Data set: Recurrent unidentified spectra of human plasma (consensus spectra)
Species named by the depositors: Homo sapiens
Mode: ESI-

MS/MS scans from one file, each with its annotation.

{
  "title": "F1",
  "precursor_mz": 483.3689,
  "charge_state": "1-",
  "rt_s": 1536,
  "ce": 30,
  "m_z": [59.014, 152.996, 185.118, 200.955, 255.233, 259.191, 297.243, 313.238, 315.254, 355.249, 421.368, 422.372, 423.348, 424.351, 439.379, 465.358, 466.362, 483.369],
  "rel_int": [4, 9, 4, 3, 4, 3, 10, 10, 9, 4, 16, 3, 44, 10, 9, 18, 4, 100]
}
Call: Composition C28H51O6-; not identified further. Confidence 0.93.
Annotated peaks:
483.369 C28H51O6- (precursor)
465.358 C28H49O5- loss of H2O
439.379 C27H51O4- loss of CO2
423.348 C26H47O4- loss of C2H4O2
421.368 C27H49O3- loss of CH2O3
355.249 C20H35O5-
315.254 C18H35O4-
313.238 C18H33O4-
297.243 C18H33O3-
259.191 C14H27O4-
255.233 C16H31O2-
185.118 C10H17O3-
59.014 C2H3O2-

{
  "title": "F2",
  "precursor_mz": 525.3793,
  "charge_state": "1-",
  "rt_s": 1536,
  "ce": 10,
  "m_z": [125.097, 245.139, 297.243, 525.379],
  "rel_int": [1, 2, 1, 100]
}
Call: C30H53O7-; most likely C30H54O7 as [M-H]-. No structure assigned. Likely class: Fatty Acyls. Confidence 0.93.
Annotated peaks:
525.379 C30H53O7- (precursor)
297.243 C18H33O3-
245.139 C12H21O5-
125.097 C8H13O-

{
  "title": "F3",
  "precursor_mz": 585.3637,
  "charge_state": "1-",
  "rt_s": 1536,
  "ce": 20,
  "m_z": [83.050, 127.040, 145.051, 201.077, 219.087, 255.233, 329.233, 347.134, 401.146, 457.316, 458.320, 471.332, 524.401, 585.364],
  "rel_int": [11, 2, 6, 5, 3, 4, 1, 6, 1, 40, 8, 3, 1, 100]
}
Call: C31H53O10-; most likely C31H54O10 as [M-H]-. No structure assigned. Confidence 0.97.
Annotated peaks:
585.364 C31H53O10- (precursor)
471.332 C26H47O7-
457.316 C25H45O7-
347.134 C15H23O9-
255.233 C16H31O2-
219.087 C9H15O6-
201.077 C9H13O5-
145.051 C6H9O4-
127.040 C6H7O3-
83.050 C5H7O-

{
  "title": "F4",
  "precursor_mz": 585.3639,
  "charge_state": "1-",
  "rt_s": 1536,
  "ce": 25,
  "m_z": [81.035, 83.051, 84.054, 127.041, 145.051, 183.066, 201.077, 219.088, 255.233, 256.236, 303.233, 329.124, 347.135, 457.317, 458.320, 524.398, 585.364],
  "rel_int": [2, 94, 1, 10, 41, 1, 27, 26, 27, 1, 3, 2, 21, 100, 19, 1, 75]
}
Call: C31H53O10-; most likely C31H54O10 as [M-H]-. No structure assigned. Confidence 0.95.
Annotated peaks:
585.364 C31H53O10- (precursor)
457.317 C25H45O7-
347.135 C15H23O9-
255.233 C16H31O2-
219.088 C9H15O6-
201.077 C9H13O5-
145.051 C6H9O4-
127.041 C6H7O3-
83.051 C5H7O-

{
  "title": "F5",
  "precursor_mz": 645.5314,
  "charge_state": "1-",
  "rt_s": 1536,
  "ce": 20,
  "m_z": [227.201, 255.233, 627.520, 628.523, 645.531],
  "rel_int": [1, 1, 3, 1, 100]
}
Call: Composition C37H73O8-; not identified further. Confidence 0.94.
Candidates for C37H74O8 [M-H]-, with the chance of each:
cycloheptatriacontane-1,1,2,2,3,3,4,4-octol, OC1(O)CCCCCCCCCCCCCCCCCCCCCCCCCCCCCCCCCC(O)(O)C(O)(O)C1(O)O 29%
something else 71%
Annotated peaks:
645.531 C37H73O8- (precursor)
627.520 C37H71O7- loss of H2O
255.233 C16H31O2-
227.201 C14H27O2-

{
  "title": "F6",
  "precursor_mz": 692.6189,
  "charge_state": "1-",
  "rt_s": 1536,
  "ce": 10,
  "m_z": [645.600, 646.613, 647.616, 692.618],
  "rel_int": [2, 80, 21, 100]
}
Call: Composition C43H82NO5-; not identified further. Likely class: Sphingolipids. Confidence 0.99.
Annotated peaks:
692.618 C43H82NO5- (precursor)
646.613 C42H80NO3- loss of CH2O2

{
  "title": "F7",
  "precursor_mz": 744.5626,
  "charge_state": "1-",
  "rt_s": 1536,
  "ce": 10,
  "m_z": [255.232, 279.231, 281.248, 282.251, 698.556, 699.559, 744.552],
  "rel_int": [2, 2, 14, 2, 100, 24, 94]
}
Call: Composition C41H78NO10-; not identified further. Likely class: Sphingolipids. Confidence 0.99.
Annotated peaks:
698.556 C40H76NO8- loss of CH2O2
281.248 C18H33O2-

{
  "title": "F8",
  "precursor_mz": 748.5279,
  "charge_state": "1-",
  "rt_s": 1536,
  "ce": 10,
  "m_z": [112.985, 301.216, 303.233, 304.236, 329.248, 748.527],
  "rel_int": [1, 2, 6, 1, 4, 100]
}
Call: C43H75NO7P-; most likely C43H76NO7P as [M-H]-. No structure assigned. Likely class: Glycerophospholipids. Confidence 0.99.
Annotated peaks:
748.527 C43H75NO7P- (precursor)
329.248 C22H33O2-
303.233 C20H31O2-
301.216 C20H29O2-

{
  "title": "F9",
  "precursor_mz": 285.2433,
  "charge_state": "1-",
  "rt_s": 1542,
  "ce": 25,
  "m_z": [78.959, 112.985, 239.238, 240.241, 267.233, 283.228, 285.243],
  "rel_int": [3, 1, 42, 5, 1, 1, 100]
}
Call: Composition C17H33O3-; not identified further. Likely class: Fatty Acyls. Confidence 1.00.
Annotated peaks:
285.243 C17H33O3- (precursor)
239.238 C16H31O- loss of CH2O2

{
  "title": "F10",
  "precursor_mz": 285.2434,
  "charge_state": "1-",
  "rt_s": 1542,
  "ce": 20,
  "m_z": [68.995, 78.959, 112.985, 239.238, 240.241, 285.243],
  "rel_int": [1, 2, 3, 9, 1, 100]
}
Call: Composition C17H33O3-; not identified further. Likely class: Fatty Acyls. Confidence 0.99.
Annotated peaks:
285.243 C17H33O3- (precursor)
239.238 C16H31O- loss of CH2O2

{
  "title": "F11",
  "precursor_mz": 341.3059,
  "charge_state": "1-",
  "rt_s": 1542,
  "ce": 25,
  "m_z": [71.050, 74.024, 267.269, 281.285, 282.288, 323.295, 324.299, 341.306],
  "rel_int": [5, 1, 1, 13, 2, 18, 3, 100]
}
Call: Composition C21H41O3-; not identified further. Confidence 1.00.
Annotated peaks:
341.306 C21H41O3- (precursor)
323.295 C21H39O2- loss of H2O
281.285 C19H37O- loss of C2H4O2
267.269 C18H35O- loss of C3H6O2
71.050 C4H7O-

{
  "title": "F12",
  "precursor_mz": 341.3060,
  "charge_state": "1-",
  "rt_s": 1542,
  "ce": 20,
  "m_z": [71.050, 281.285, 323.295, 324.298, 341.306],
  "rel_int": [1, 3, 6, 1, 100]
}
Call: Composition C21H41O3-; not identified further. Likely class: Fatty Acyls. Confidence 1.00.
Annotated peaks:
341.306 C21H41O3- (precursor)
323.295 C21H39O2- loss of H2O
281.285 C19H37O- loss of C2H4O2
71.050 C4H7O-
